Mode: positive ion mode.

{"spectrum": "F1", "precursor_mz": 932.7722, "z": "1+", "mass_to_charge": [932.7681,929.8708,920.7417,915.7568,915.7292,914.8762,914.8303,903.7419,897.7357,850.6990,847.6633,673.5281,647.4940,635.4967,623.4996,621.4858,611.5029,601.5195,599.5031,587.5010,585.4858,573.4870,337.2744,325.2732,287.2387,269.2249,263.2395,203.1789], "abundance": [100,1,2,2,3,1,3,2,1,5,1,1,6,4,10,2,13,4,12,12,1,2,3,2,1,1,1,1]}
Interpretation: Composition C60H102NO6+; not identified further. Class: Glycerolipids. Estimated probability 0.92. Retention time: 599 s.
Peak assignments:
- 932.7681 C60H102NO6+ (precursor)
- 903.7419 C59H99O6+ (loss of CH3N)
- 897.7357 C60H97O5+ (loss of H2O + NH3)
- 647.4940 C42H65NO4+•
- 621.4858 C41H65O4+
- 611.5029 C40H67O4+
- 601.5195 C39H69O4+
- 599.5031 C39H67O4+
- 573.4870 C37H65O4+
- 337.2744 C21H37O3+
- 325.2732 C20H37O3+
- 287.2387 C20H31O+
- 203.1789 C15H23+

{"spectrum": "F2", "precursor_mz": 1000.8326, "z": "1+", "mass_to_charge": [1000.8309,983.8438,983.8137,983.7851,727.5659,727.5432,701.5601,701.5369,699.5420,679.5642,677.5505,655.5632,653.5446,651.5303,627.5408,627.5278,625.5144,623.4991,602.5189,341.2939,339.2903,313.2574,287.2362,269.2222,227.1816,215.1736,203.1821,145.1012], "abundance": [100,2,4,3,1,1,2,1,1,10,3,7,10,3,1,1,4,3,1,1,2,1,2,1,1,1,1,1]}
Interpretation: [M+NH4]+ of TG 62:10, C65H106O6 (rule-based lipid annotation). Retention time: 625 s.
Peak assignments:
- 1000.8309 C65H110NO6+ (precursor)
- 983.8137 C65H107O6+ (loss of NH3)
- 727.5659 C49H75O4+
- 701.5601 C43H75NO6+•
- 701.5369 C46H71NO4+•
- 699.5420 C43H73NO6+•
- 679.5642 C45H75O4+
- 677.5505 C45H73O4+
- 627.5408 C44H69NO+•
- 602.5189 C38H68NO4+
- 339.2903 C21H39O3+
- 287.2362 C20H31O+
- 145.1012 C11H13+

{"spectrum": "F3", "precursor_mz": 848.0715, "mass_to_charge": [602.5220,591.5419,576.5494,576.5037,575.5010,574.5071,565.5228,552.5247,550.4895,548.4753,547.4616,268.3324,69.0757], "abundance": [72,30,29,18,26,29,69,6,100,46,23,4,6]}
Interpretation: Not annotated. Retention time: 636 s.

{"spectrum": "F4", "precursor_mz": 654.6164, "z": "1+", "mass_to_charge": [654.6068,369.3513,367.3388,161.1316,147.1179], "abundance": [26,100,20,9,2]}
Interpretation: Lipid CE 17:1 (C44H76O2, [M+NH4]+); chains and positions are not fixed. Estimated probability 0.98. Retention time: 650 s.
Peak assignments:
- 369.3513 C27H45+
- 367.3388 C27H43+

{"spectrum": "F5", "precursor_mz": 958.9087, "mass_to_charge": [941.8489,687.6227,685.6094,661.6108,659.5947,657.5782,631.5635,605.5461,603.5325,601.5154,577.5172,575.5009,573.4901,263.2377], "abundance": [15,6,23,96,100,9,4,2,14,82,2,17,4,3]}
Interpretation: No annotation. Retention time: 665 s.

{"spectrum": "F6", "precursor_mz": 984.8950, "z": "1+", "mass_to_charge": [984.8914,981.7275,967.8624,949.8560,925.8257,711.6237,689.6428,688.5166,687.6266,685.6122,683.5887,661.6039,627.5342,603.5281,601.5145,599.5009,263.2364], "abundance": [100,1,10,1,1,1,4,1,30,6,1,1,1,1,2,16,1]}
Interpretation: Composition C63H118NO6+; not identified further. Estimated probability 1.00. Retention time: 669 s.
Peak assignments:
- 984.8914 C63H118NO6+ (precursor)
- 689.6428 C45H85O4+
- 687.6266 C45H83O4+
- 685.6122 C45H81O4+

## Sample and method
Species: Homo sapiens
Study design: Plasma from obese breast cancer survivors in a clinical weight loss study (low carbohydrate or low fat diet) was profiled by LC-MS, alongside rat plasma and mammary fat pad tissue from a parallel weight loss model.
Method: QTOF positive mode
Material: plasma
Data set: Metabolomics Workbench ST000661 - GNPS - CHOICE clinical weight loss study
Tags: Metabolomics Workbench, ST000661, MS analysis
